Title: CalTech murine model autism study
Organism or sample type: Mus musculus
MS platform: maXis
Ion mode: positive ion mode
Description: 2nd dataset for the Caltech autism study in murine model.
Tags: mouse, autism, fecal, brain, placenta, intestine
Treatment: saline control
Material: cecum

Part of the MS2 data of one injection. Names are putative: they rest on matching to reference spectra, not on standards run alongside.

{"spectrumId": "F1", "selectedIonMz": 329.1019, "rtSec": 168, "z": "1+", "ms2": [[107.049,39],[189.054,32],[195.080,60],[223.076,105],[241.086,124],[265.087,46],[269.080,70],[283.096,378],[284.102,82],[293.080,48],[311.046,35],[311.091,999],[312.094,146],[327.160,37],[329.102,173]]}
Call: Likely formula C18H16O6 ([M+H]+, ion C18H17O6+). (p = 0.85).
Annotated peaks: 329.102: C18H17O6+ precursor; 311.091: C18H15O5+ (H2O lost); 293.080: C18H13O4+ (2 H2O lost); 283.096: C17H15O4+ (CH2O2 lost); 269.080: C16H13O4+ (C2H4O2 lost); 265.087: C17H13O3+ (CH2O2 + H2O lost); 241.086: C15H13O3+ (C3H4O3 lost); 195.080: C14H11O+

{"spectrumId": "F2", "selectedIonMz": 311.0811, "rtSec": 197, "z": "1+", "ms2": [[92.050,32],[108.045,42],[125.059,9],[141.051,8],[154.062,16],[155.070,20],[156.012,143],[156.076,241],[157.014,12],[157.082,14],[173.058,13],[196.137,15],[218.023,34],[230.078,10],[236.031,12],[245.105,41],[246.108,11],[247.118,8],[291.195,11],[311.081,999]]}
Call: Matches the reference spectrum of Sulfadimethoxine. Formula C12H14N4O4S, ion [M+H]+, structure COc1cc(NS(=O)(=O)c2ccc(N)cc2)nc(OC)n1. Alternative with the same formula: Sulfadoxine (COc1ncnc(NS(=O)(=O)c2ccc(N)cc2)c1OC). Compound class: Benzenoids / Benzene and substituted derivatives.
Annotated peaks: 311.081: C12H15N4O4S+ precursor; 247.118: C12H15N4O2+ (O2S lost); 218.023: C6H8N3O4S+ (C6H7N lost); 156.076: C6H10N3O2+; 156.012: C6H6NO2S+; 155.070: C8H11O3+; 108.045: C6H6NO+; 92.050: C6H6N+

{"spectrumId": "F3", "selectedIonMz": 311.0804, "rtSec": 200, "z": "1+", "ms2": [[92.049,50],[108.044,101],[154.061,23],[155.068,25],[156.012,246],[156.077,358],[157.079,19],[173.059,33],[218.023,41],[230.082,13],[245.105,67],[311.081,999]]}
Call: Neutral formula C12H14N4O4S ([M+H]+); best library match Sulfadimethoxine, SMILES COc1cc(NS(=O)(=O)c2ccc(N)cc2)nc(OC)n1. Alternative with the same formula: Sulfadoxine (COc1ncnc(NS(=O)(=O)c2ccc(N)cc2)c1OC). Belongs to Benzenoids / Benzene and substituted derivatives.
Annotated peaks: 311.081: C12H15N4O4S+ precursor; 218.023: C6H8N3O4S+ (C6H7N lost); 156.077: C6H10N3O2+; 156.012: C6H6NO2S+; 154.061: C6H8N3O2+; 108.044: C6H6NO+; 92.049: C6H6N+

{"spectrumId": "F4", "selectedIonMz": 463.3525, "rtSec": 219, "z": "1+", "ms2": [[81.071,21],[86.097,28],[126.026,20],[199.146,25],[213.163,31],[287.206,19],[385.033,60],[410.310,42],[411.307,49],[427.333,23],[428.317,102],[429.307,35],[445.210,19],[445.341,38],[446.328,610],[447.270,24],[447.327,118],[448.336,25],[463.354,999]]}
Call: Ion formula C27H47N2O4+; adduct and structure open. (p = 0.95).
Annotated peaks: 463.354: C27H47N2O4+ precursor; 446.328: C27H44NO4+ (NH3 lost); 445.341: C27H45N2O3+ (H2O lost); 428.317: C27H42NO3+ (H2O + NH3 lost); 213.163: C16H21+; 86.097: C5H12N+

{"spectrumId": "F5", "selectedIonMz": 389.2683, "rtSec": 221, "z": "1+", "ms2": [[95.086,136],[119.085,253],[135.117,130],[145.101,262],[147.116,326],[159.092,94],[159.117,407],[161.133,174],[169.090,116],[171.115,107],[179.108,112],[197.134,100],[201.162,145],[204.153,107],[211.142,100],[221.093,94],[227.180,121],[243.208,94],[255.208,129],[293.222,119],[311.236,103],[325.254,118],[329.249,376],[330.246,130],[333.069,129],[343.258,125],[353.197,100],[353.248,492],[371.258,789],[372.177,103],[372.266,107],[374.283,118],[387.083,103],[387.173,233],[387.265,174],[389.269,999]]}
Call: Ion formula C24H37O4+; adduct and structure open. Likely class: Steroids and steroid derivatives. (p = 0.99).
Annotated peaks: 389.269: C24H37O4+ precursor; 372.266: C24H36O3+•; 371.258: C24H35O3+ (H2O lost); 353.248: C24H33O2+ (2 H2O lost); 329.249: C22H33O2+ (C2H4O2 lost); 311.236: C22H31O+ (C2H6O3 lost); 227.180: C17H23+; 161.133: C12H17+; 159.117: C12H15+; 147.116: C11H15+; 145.101: C11H13+; 135.117: C10H15+; 119.085: C9H11+; 95.086: C7H11+
Chance of each structure: 3,12-Diketocholanic acid, CC(CCC(=O)O)C1CCC2C3CCC4CC(=O)CCC4(C)C3CC(=O)C12C as [M+H]+ 30%; 3,11-Dioxo-5beta-cholan-24-oic Acid, CC(CCC(=O)O)C1CCC2C3CCC4CC(=O)CCC4(C)C3C(=O)CC12C as [M+H]+ 6%; 7-Ketodeoxycholic acid, CC(CCC(=O)O)C1CCC2C3C(=O)CC4CC(O)CCC4(C)C3CC(O)C12C as [M+H-H2O]+ 4%; something else 60%

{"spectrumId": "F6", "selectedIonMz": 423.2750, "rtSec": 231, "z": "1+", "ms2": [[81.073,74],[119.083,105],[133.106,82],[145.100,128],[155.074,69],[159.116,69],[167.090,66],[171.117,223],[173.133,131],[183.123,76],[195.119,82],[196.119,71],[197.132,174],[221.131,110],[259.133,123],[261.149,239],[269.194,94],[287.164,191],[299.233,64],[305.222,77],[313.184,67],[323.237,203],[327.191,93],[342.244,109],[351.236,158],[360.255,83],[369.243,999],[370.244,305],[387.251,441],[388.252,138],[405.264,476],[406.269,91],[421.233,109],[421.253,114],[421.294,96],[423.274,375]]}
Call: Likely formula C24H38O6 ([M+H]+, ion C24H39O6+). Likely class: Steroids and steroid derivatives. (p = 0.91).
Annotated peaks: 423.274: C24H39O6+ precursor; 405.264: C24H37O5+ (H2O lost); 369.243: C24H33O3+ (3 H2O lost); 323.237: C23H31O+; 261.149: C16H21O3+; 197.132: C15H17+; 173.133: C13H17+; 171.117: C13H15+
Chance of each structure for C24H38O6 [M+H]+: CC(CCC(=O)O)C1CCC2C3C(O)CC4CC(O)CCC4(C)C3C(=O)C(O)C12C 26%; CC(CCC(=O)O)C1CCC2C3C(O)CC4CC(O)CCC4(C)C3CC(=O)OC12C 5%; something else 69%

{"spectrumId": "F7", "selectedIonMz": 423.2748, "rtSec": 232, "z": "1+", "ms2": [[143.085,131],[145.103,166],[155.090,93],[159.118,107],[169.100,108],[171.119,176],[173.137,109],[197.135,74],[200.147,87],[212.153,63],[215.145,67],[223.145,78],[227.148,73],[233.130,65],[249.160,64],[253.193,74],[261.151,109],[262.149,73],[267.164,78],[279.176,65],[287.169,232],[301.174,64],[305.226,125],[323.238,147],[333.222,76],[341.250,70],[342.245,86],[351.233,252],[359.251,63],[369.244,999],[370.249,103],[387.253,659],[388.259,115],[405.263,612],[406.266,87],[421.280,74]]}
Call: Likely formula C24H38O6 ([M+H]+, ion C24H39O6+). Likely class: Steroids and steroid derivatives. (p = 0.93).
Annotated peaks: 405.263: C24H37O5+ (H2O lost); 387.253: C24H35O4+ (2 H2O lost); 369.244: C24H33O3+ (3 H2O lost); 333.222: C24H29O+ (H10O5 lost); 323.238: C23H31O+; 305.226: C23H29+; 169.100: C13H13+; 159.118: C12H15+; 143.085: C11H11+
Chance of each structure for C24H38O6 [M+H]+: CC(CCC(=O)O)C1CCC2C3C(O)CC4CC(O)CCC4(C)C3C(=O)C(O)C12C 26%; CC(CCC(=O)O)C1CCC2C3C(O)CC4CC(O)CCC4(C)C3CC(=O)OC12C 5%; something else 69%

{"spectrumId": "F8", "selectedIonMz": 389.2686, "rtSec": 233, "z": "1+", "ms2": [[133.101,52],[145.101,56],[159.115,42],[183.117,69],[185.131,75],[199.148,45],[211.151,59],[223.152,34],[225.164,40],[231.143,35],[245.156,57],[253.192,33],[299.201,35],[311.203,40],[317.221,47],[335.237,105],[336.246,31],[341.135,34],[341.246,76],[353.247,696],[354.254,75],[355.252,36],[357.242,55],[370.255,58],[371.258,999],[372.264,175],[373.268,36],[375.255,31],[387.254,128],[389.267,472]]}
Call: Ion formula C24H37O4+; adduct and structure open. Likely class: Steroids and steroid derivatives. (p = 1.00).
Annotated peaks: 389.267: C24H37O4+ precursor; 371.258: C24H35O3+ (H2O lost); 357.242: C23H33O3+ (CH4O lost); 353.247: C24H33O2+ (2 H2O lost); 335.237: C24H31O+ (3 H2O lost); 199.148: C15H19+; 183.117: C14H15+; 145.101: C11H13+; 133.101: C10H13+

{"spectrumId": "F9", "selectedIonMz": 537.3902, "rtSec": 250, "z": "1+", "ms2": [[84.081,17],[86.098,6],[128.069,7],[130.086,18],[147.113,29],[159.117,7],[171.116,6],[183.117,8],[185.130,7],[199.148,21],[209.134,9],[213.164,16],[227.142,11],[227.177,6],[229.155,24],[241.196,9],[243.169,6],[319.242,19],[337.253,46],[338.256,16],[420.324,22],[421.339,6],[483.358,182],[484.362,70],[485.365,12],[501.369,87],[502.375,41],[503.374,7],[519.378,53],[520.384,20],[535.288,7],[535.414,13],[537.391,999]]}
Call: Putatively Lys-CA (C30H52N2O6, [M+H]+): CC(CCC(=O)NC(CCCCN)C(=O)O)C1CCC2C3C(O)CC4CC(O)CCC4(C)C3CC(O)C12C Regioisomers cannot be ruled out by MS2.
Annotated peaks: 537.391: C30H53N2O6+ precursor; 519.378: C30H51N2O5+ (H2O lost); 502.375: C30H50N2O4+•; 501.369: C30H49N2O4+ (2 H2O lost); 483.358: C30H47N2O3+ (3 H2O lost); 420.324: C26H44O4+•; 241.196: C18H25+; 229.155: C11H21N2O3+ (piece *C(C)CCC(=O)NC(CCCCN)C(=O)O); 227.142: C16H19O+; 213.164: C16H21+; 199.148: C15H19+; 159.117: C12H15+; 147.113: C6H15N2O2+ (piece *NC(CCCCN)C(=O)O); 130.086: C6H12NO2+ (piece *C(CCCCN)C(=O)O); 84.081: C5H10N+

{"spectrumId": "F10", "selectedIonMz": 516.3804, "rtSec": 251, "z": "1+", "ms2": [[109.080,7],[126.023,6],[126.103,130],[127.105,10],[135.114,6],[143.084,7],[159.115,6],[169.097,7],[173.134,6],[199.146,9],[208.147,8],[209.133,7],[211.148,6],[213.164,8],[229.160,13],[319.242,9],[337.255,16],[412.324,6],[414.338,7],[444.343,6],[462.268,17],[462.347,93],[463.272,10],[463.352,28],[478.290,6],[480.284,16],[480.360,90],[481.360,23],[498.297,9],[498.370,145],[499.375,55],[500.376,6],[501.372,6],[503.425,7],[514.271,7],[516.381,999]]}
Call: Likely formula C30H49N3O4 ([M+H]+, ion C30H50N3O4+). Likely class: Steroids and steroid derivatives. (p = 0.93).
Annotated peaks: 516.381: C30H50N3O4+ precursor; 498.370: C30H48N3O3+ (H2O lost); 480.360: C30H46N3O2+ (2 H2O lost); 462.347: C30H44N3O+ (3 H2O lost); 414.338: C27H44NO2+; 213.164: C16H21+; 211.148: C16H19+; 209.133: C16H17+; 169.097: C8H13N2O2+; 126.103: C6H12N3+
Chance of each structure for C30H49N3O4 [M+H]+: CC(CCC(=O)O)C1CCC2C3C(O)CC4CC(N(C)CCc5c[nH]cn5)CCC4(C)C3CC(O)C12C 8%; CC(CCC(=O)NCCCn1ccnc1)C1CCC2C3C(O)CC4CC(O)CCC4(C)C3CC(O)C12C (in silico) 8%; something else 84%

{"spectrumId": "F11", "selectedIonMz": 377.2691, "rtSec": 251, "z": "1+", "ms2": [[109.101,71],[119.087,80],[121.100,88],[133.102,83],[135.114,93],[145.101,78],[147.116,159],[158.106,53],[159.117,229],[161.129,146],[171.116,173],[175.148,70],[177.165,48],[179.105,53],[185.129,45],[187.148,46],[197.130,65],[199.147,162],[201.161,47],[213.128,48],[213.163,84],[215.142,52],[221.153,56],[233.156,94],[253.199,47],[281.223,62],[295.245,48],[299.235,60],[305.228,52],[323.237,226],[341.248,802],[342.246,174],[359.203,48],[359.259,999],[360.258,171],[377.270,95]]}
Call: Ion formula C23H37O4+; adduct and structure open. Likely class: Steroids and steroid derivatives. (p = 0.99).
Annotated peaks: 377.270: C23H37O4+ precursor; 359.259: C23H35O3+ (H2O lost); 341.248: C23H33O2+ (2 H2O lost); 323.237: C23H31O+ (3 H2O lost); 221.153: C14H21O2+; 215.142: C15H19O+; 213.163: C16H21+; 187.148: C14H19+; 175.148: C13H19+; 171.116: C13H15+; 159.117: C12H15+; 147.116: C11H15+; 145.101: C11H13+; 133.102: C10H13+; 109.101: C8H13+

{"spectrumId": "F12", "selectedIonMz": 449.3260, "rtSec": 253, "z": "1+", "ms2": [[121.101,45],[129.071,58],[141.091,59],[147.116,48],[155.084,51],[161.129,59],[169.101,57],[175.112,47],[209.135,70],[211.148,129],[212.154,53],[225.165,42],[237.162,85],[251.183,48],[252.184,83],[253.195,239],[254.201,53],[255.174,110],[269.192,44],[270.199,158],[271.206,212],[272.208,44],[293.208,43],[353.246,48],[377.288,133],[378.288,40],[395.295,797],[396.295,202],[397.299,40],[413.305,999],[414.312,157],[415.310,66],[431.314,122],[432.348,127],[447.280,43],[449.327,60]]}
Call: Ion formula C27H45O5+; adduct and structure open. Likely class: Steroids and steroid derivatives. (p = 0.99).
Annotated peaks: 449.327: C27H45O5+ precursor; 431.314: C27H43O4+ (H2O lost); 414.312: C27H42O3+•; 413.305: C27H41O3+ (2 H2O lost); 395.295: C27H39O2+ (3 H2O lost); 271.206: C19H27O+; 270.199: C19H26O+•; 211.148: C16H19+; 175.112: C12H15O+; 169.101: C13H13+; 141.091: C8H13O2+; 129.071: C10H9+; 121.101: C9H13+
Chance of each structure for C27H46O6 [M+H-H2O]+: CC(CCCC(C)C1C(O)CC2C3C(O)CC4CC(O)CCC4(C)C3CC(O)C21C)C(=O)O 10%; something else 90%

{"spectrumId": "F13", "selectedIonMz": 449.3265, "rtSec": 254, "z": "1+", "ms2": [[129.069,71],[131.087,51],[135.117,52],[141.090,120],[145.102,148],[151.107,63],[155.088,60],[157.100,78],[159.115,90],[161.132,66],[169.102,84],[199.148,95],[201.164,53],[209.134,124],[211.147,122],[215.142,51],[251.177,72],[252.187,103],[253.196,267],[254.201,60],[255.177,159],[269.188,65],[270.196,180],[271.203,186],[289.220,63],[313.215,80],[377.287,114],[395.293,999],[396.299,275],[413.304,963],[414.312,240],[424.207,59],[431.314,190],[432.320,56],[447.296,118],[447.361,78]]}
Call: Ion formula C27H45O5+; adduct and structure open. Likely class: Steroids and steroid derivatives. (p = 0.99).
Annotated peaks: 414.312: C27H42O3+•; 413.304: C27H41O3+ (2 H2O lost); 395.293: C27H39O2+ (3 H2O lost); 201.164: C15H21+; 199.148: C15H19+; 161.132: C12H17+; 157.100: C12H13+; 145.102: C11H13+; 141.090: C8H13O2+; 135.117: C10H15+; 129.069: C10H9+
Chance of each structure for C27H46O6 [M+H-H2O]+: CC(CCCC(C)C1C(O)CC2C3C(O)CC4CC(O)CCC4(C)C3CC(O)C21C)C(=O)O 10%; something else 90%

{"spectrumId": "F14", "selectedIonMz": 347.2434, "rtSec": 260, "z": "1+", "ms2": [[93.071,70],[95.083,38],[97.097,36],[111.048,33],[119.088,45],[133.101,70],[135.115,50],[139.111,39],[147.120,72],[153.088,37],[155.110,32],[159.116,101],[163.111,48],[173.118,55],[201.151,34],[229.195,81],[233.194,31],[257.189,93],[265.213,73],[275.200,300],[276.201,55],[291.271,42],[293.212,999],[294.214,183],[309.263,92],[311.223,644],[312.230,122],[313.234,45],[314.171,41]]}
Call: Likely formula C18H34O6 ([M+H]+, ion C18H35O6+). Likely class: Fatty Acyls. (p = 0.96).
Annotated peaks: 293.212: C18H29O3+ (3 H2O lost); 275.200: C18H27O2+ (H8O4 lost); 229.195: C17H25+; 173.118: C9H17O3+; 163.111: C11H15O+; 159.116: C12H15+; 133.101: C10H13+
Chance of each structure for C18H34O6 [M+H]+: Phloionic acid, O=C(O)CCCCCCCC(O)C(O)CCCCCCCC(=O)O 46%; 13-(2,3-dihydroxycyclopentyl)-6,7-dihydroxytridecanoic acid, O=C(O)CCCCC(O)C(O)CCCCCCC1CCC(O)C1O 3%; something else 51%

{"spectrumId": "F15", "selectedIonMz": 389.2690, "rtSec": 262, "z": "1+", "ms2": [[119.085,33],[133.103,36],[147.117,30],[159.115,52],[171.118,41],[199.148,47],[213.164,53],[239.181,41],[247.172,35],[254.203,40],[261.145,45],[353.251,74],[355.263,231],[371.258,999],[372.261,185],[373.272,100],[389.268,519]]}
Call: Ion formula C24H37O4+; adduct and structure open. Likely class: Steroids and steroid derivatives. (p = 1.00).
Annotated peaks: 389.268: C24H37O4+ precursor; 371.258: C24H35O3+ (H2O lost); 213.164: C16H21+; 199.148: C15H19+

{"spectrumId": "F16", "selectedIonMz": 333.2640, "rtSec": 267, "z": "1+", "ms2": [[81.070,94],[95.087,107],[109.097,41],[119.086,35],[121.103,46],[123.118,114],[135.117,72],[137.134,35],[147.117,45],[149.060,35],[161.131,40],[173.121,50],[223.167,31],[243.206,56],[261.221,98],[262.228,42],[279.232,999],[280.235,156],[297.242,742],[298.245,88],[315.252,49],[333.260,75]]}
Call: Likely formula C18H36O5 ([M+H]+, ion C18H37O5+). Likely class: Fatty Acyls. (p = 0.98).
Annotated peaks: 333.260: C18H37O5+ precursor; 315.252: C18H35O4+ (H2O lost); 297.242: C18H33O3+ (2 H2O lost); 279.232: C18H31O2+ (3 H2O lost); 261.221: C18H29O+ (H8O4 lost); 147.117: C11H15+; 135.117: C10H15+; 81.070: C6H9+

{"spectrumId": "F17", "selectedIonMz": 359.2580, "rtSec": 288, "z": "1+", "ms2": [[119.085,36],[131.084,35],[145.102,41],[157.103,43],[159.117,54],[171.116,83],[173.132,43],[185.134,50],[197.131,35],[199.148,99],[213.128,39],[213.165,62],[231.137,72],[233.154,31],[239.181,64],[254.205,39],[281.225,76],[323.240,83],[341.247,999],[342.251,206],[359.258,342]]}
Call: Ion formula C23H35O3+; adduct and structure open. Likely class: Steroids and steroid derivatives. (p = 1.00).
Annotated peaks: 359.258: C23H35O3+ precursor; 341.247: C23H33O2+ (H2O lost); 231.137: C15H19O2+; 213.165: C16H21+; 199.148: C15H19+; 173.132: C13H17+; 171.116: C13H15+; 159.117: C12H15+; 145.102: C11H13+

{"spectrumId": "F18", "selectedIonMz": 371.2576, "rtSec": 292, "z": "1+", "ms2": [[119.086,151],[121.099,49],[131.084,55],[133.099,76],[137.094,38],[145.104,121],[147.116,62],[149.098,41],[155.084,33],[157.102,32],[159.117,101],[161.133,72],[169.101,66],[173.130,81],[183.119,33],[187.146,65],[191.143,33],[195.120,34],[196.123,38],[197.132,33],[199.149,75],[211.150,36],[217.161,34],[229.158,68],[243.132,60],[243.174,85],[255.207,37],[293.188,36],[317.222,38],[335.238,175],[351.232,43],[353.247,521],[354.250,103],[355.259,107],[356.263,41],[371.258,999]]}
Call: Ion formula C24H35O3+; adduct and structure open. (p = 1.00).
Annotated peaks: 371.258: C24H35O3+ precursor; 353.247: C24H33O2+ (H2O lost); 335.238: C24H31O+ (2 H2O lost); 243.174: C17H23O+; 229.158: C16H21O+; 197.132: C15H17+; 191.143: C13H19O+; 169.101: C13H13+; 161.133: C12H17+; 159.117: C12H15+; 157.102: C12H13+; 147.116: C11H15+; 119.086: C9H11+
